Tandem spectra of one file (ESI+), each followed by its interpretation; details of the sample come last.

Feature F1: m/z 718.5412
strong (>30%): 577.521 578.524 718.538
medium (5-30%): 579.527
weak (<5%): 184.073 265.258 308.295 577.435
[M+H]+ of PE 34:1, C39H76NO8P (rule-based lipid annotation). Elutes at 498 s.
Peak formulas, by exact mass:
  577.521 = C37H69O4+
  718.538 = precursor

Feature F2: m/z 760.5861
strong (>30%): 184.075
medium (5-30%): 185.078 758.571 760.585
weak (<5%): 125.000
Lipid: PC 34:1 (C42H82NO8P, [M+H]+). Only the total of carbons and double bonds is known. Elutes at 477 s.

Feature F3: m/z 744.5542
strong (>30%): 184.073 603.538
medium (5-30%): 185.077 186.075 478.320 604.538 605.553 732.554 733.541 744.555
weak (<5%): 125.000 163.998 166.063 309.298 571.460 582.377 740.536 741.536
Composition C41H79NO8P+; not identified further. Class: Glycerophospholipids. Elutes at 489 s.
Peak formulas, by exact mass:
  125.000 = C2H6O4P+
  166.063 = C5H13NO3P+
  184.073 = C5H15NO4P+
  603.538 = C39H71O4+
  605.553 = C39H73O4+
  744.555 = precursor

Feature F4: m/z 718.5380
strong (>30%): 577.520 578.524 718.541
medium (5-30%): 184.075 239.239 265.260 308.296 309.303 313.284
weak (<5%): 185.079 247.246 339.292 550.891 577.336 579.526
Composition C39H77NO8P+; not identified further. Elutes at 467 s.
Peak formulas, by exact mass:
  184.075 = C5H15NO4P+
  239.239 = C16H31O+
  247.246 = C18H31+
  308.296 = C20H38NO+
  577.520 = C37H69O4+
  718.541 = precursor

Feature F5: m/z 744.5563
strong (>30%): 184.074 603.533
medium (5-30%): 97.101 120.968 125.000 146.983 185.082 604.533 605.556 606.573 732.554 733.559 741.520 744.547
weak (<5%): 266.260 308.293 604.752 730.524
Composition C41H79NO8P+; not identified further. Elutes at 492 s.
Peak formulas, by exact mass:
  97.101 = C7H13+
  120.968 = C2H2O4P+
  125.000 = C2H6O4P+
  184.074 = C5H15NO4P+
  185.082 = C9H13O4+
  308.293 = C20H38NO+
  604.533 = C38H70NO4+
  605.556 = C39H73O4+

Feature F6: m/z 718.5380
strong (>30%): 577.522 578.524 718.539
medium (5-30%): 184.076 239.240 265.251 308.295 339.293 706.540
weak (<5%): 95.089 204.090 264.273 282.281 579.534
Composition C39H77NO8P+; not identified further. Elutes at 466 s.
Peak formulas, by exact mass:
  239.240 = C16H31O+
  265.251 = C18H33O+
  308.295 = C20H38NO+
  339.293 = C21H39O3+
  577.522 = C37H69O4+
  718.539 = precursor

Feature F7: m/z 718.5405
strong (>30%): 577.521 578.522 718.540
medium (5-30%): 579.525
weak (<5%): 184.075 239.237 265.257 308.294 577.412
phosphatidylethanolamine; PE 34:1; C39H76NO8P; [M+H]+. Elutes at 497 s.
Peak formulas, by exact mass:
  265.257 = C18H33O+
  577.521 = C37H69O4+
  718.540 = precursor

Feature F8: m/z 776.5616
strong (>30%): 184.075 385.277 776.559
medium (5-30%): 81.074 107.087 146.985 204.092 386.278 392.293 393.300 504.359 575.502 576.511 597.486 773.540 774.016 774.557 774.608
Composition C45H79NO7P+; not identified further. Elutes at 495 s.
Peak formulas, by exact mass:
  107.087 = C8H11+
  146.985 = C4H4O4P+
  393.300 = C24H41O4+
  504.359 = C30H51NO3P+
  776.559 = precursor

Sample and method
Instrument: maXis
Run type: pooled QC
Title: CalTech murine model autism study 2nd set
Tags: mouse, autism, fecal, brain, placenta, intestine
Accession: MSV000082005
